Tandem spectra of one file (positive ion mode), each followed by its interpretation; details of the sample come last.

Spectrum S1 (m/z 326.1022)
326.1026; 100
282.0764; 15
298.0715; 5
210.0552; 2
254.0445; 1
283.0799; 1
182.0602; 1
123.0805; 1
Composition C18H16NO5+; not identified further. Retention 2.4 min.
Peak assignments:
123.0805 = C8H11O+
182.0602 = C12H8NO+
210.0552 = C13H8NO2+
254.0445 = C14H8NO4+ (loss of C4H8O)
282.0764 = C16H12NO4+ (loss of C2H4O)
298.0715 = C16H12NO5+ (loss of C2H4)
326.1026 = precursor

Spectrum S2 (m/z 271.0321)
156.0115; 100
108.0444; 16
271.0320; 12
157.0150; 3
[M+H]+ of C9H10N4O2S2: sulfamethizole, Cc1nnc(NS(=O)(=O)c2ccc(N)cc2)s1. Likely class: Benzene and substituted derivatives. Retention 2.5 min.
Ranked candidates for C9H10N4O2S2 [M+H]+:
sulfamethizole, Cc1nnc(NS(=O)(=O)c2ccc(N)cc2)s1, p=0.93
not listed, p=0.07
Peak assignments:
108.0444 = C6H6NO+
156.0115 = C6H6NO2S+
271.0320 = precursor

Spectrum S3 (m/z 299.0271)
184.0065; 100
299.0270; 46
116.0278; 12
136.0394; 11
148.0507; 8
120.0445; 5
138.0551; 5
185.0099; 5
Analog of sulfamethizole (Cc1nnc(NS(=O)(=O)c2ccc(N)cc2)s1); mass difference +27.9949, +CO. (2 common, 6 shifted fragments) That gives C10H10N4O3S2 ([M+H]+). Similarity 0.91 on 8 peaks. Retention 2.7 min.
Peak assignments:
116.0278 = C3H6N3S+
120.0445 = C7H6NO+
136.0394 = C7H6NO2+
138.0551 = C7H8NO2+
148.0507 = C7H6N3O+
184.0065 = C7H6NO3S+
299.0270 = precursor

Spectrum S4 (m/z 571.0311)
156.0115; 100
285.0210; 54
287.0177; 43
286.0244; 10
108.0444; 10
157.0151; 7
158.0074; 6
Unknown. Retention 2.8 min.

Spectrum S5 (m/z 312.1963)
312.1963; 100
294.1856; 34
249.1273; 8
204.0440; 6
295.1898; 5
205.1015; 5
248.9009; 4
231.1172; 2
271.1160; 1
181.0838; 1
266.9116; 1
Ion C20H26NO2+, likely [M+H]+ of C20H25NO2; structure open. Retention 3.5 min.
Peak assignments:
231.1172 = C18H15+ (loss of C2H11NO2)
249.1273 = C18H17O+ (loss of C2H9NO)
294.1856 = C20H24NO+ (loss of H2O)
312.1963 = precursor

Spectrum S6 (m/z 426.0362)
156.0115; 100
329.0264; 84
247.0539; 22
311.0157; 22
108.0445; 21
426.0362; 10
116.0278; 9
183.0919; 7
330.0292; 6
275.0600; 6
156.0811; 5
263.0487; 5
Ion C15H16N5O4S3+, likely [M+H]+ of C15H15N5O4S3; structure open. Likely class: Benzene and substituted derivatives. Retention 4.0 min.
Ranked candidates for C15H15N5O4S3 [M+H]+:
Cc1nnc(NS(=O)(=O)c2ccc(NS(=O)(=O)c3ccc(N)cc3)cc2)s1 (in silico), p=0.22
not listed, p=0.78
Peak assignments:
108.0445 = C6H6NO+
116.0278 = C3H6N3S+
156.0115 = C6H6NO2S+
156.0811 = C11H10N+
247.0539 = C12H11N2O2S+
263.0487 = C12H11N2O3S+
275.0600 = C12H11N4O2S+
311.0157 = C12H11N2O4S2+
426.0362 = precursor

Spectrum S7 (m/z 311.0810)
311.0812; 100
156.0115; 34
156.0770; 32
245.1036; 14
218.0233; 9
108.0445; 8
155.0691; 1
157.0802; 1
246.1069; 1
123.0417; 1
[M+H]+ of Sulfadimethoxine (C12H14N4O4S); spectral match. COc1cc(NS(=O)(=O)c2ccc(N)cc2)nc(OC)n1. Compound class: Benzenoids / Benzene and substituted derivatives. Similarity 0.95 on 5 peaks. Retention 4.0 min.
Peak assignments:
108.0445 = C6H6NO+
156.0115 = C6H6NO2S+
156.0770 = C6H10N3O2+
218.0233 = C6H8N3O4S+ (loss of C6H7N)
245.1036 = C12H13N4O2+ (loss of H2O2S)
311.0812 = precursor

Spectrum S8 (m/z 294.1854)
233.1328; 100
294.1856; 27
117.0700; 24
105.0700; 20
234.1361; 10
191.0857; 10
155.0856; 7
Composition C20H24NO+; not identified further. Likely class: Dibenzocycloheptenes. Retention 4.9 min.
Peak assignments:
105.0700 = C8H9+
117.0700 = C9H9+
155.0856 = C12H11+
191.0857 = C15H11+
233.1328 = C18H17+ (loss of C2H7NO)
294.1856 = precursor

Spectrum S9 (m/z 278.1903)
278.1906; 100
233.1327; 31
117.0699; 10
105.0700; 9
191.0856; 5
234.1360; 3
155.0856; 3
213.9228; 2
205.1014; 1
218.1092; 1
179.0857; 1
Neutral formula C20H23N ([M+H]+); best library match Amitriptyline, SMILES C(CCN(C)C)=C1c2ccccc2CCc2ccccc21. Compound class: Benzenoids > Dibenzocycloheptenes. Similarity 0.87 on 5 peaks. Retention 4.9 min.
Peak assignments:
105.0700 = C8H9+
117.0699 = C9H9+
155.0856 = C12H11+
191.0856 = C15H11+ (loss of C5H13N)
233.1327 = C18H17+ (loss of C2H7N)
278.1906 = precursor

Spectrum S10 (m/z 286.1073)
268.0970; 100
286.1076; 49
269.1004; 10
Ion C16H16NO4+, likely [M+H]+ of C16H15NO4; structure open. Likely class: Benzene and substituted derivatives. Retention 5.5 min.
Ranked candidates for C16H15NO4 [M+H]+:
Coumarin 343, O=C(O)c1cc2cc3c4c(c2oc1=O)CCCN4CCC3, p=0.30
5-[(3,5-dimethylbenzoyl)amino]-2-hydroxybenzoic acid, Cc1cc(C)cc(C(=O)Nc2ccc(O)c(C(=O)O)c2)c1, p=0.09
not listed, p=0.61
Peak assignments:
268.0970 = C16H14NO3+ (loss of H2O)
286.1076 = precursor

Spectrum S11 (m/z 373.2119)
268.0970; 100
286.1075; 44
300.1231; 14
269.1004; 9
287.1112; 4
No confident match or formula. Retention 5.6 min.

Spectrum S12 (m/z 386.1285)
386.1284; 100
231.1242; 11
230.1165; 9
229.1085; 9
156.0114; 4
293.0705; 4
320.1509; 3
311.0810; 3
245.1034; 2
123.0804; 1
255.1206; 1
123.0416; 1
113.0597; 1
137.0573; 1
Ion C18H20N5O3S+, likely [M+H]+ of C18H19N5O3S; structure open. Likely class: Benzene and substituted derivatives. Retention 6.0 min.
Ranked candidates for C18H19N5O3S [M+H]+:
Nc1ccc(S(=O)(=O)Nc2nc3ccccc3nc2N2CCOCC2)cc1, p=0.11
not listed, p=0.89
Peak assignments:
113.0597 = C6H9O2+
123.0804 = C8H11O+
156.0114 = C6H6NO2S+
229.1085 = C12H13N4O+
230.1165 = C12H14N4O+•
231.1242 = C12H15N4O+
245.1034 = C12H13N4O2+
293.0705 = C12H13N4O3S+ (loss of C6H7N)
320.1509 = C18H18N5O+ (loss of H2O2S)
386.1284 = precursor

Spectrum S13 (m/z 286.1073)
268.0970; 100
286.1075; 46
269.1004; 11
Ion C16H16NO4+, likely [M+H]+ of C16H15NO4; structure open. Likely class: Benzene and substituted derivatives. Retention 6.2 min.
Ranked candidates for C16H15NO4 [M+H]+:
Coumarin 343, O=C(O)c1cc2cc3c4c(c2oc1=O)CCCN4CCC3, p=0.30
5-[(3,5-dimethylbenzoyl)amino]-2-hydroxybenzoic acid, Cc1cc(C)cc(C(=O)Nc2ccc(O)c(C(=O)O)c2)c1, p=0.09
not listed, p=0.61
Peak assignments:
268.0970 = C16H14NO3+ (loss of H2O)
286.1075 = precursor

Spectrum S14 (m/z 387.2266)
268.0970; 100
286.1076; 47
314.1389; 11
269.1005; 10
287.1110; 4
Unknown. Retention 6.2 min.

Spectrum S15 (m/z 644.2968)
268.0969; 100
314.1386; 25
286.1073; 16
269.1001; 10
Composition C36H42N3O8+; not identified further. This ion alone may not settle the call. Retention 6.2 min.
Peak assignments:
268.0969 = C16H14NO3+
286.1073 = C16H16NO4+
314.1386 = C18H20NO4+

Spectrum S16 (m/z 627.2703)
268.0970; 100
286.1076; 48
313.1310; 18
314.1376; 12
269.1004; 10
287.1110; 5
Composition C36H39N2O8+; not identified further. Likely class: Coumarins and derivatives. Retention 6.2 min.
Ranked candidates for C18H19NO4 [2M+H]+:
Coumarin 314, CCOC(=O)c1cc2cc3c4c(c2oc1=O)CCCN4CCC3, p=0.30
not listed, p=0.70
Peak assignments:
268.0970 = C16H14NO3+
286.1076 = C16H16NO4+
313.1310 = C18H19NO4+•

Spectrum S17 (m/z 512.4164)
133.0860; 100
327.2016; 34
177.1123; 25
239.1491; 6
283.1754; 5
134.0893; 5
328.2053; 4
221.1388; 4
Ion C26H58NO8+, likely [M+NH4]+ of C26H54O8; structure open. Likely class: Organooxygen compounds. Retention 7.8 min.
Ranked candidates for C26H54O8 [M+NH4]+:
Dodecylheptaglycol, CCCCCCCCCCCCOCCOCCOCCOCCOCCOCCOCCO, p=0.38
CCCCCCCCCCC(C)OCCOCCOCCOCCOCCOCCOCCO (in silico), p=0.04
CCCCCCCC(CCCC)OCCOCCOCCOCCOCCOCCOCCO, p=0.04
not listed, p=0.54
Peak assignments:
133.0860 = C6H13O3+
177.1123 = C8H17O4+
239.1491 = C10H23O6+
283.1754 = C12H27O7+
327.2016 = C14H31O8+

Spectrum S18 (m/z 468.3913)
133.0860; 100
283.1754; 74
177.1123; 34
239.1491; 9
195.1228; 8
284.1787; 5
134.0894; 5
Ion C24H54NO7+, likely [M+NH4]+ of C24H50O7; structure open. Likely class: Organooxygen compounds. Retention 7.8 min.
Ranked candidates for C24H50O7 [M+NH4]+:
Hexaethylene glycol monododecyl ether, CCCCCCCCCCCCOCCOCCOCCOCCOCCOCCO, p=0.30
CCCCCCCCCCC(C)OCCOCCOCCOCCOCCOCCO (in silico), p=0.07
CC(C)CC(C)CC(CC(C)C)OCCOCCOCCOCCOCCOCCO, p=0.07
not listed, p=0.56
Peak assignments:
195.1228 = C8H19O5+
239.1491 = C10H23O6+
283.1754 = C12H27O7+

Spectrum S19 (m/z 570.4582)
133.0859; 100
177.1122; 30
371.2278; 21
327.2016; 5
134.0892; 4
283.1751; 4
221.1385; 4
Ion C29H64NO9+, likely [M+NH4]+ of C29H60O9; structure open. Likely class: Organooxygen compounds. Retention 8.0 min.
Ranked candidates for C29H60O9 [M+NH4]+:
CCCCCCCCCCCC(C)OCCOCCOCCOCCOCCOCCOCCOCCO, p=0.27
CCCCCCCCCCCCCOCCOCCOCCOCCOCCOCCOCCOCCO, p=0.18
not listed, p=0.55
Peak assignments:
133.0859 = C6H13O3+
177.1122 = C8H17O4+
283.1751 = C12H27O7+
327.2016 = C14H31O8+
371.2278 = C16H35O9+

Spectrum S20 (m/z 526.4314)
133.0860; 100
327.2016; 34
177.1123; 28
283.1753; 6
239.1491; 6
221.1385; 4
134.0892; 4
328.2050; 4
Ion C27H60NO8+, likely [M+NH4]+ of C27H56O8; structure open. Likely class: Organooxygen compounds. Retention 8.0 min.
Ranked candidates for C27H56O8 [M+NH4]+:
CCCCCCCCCCCCCOCCOCCOCCOCCOCCOCCOCCO, p=0.17
CCCCCCCCCCCC(C)OCCOCCOCCOCCOCCOCCOCCO (in silico), p=0.09
not listed, p=0.74
Peak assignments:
239.1491 = C10H23O6+
283.1753 = C12H27O7+
327.2016 = C14H31O8+

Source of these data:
Mass spectrometer: Q Exactive
Sample metadata: method: C18 reverse phase, positive mode, Q Exactive; run type: pooled QC
Dataset: Populus trees 153 microbial isolates
Keywords: Populus tree, Plant-microbiome
Repository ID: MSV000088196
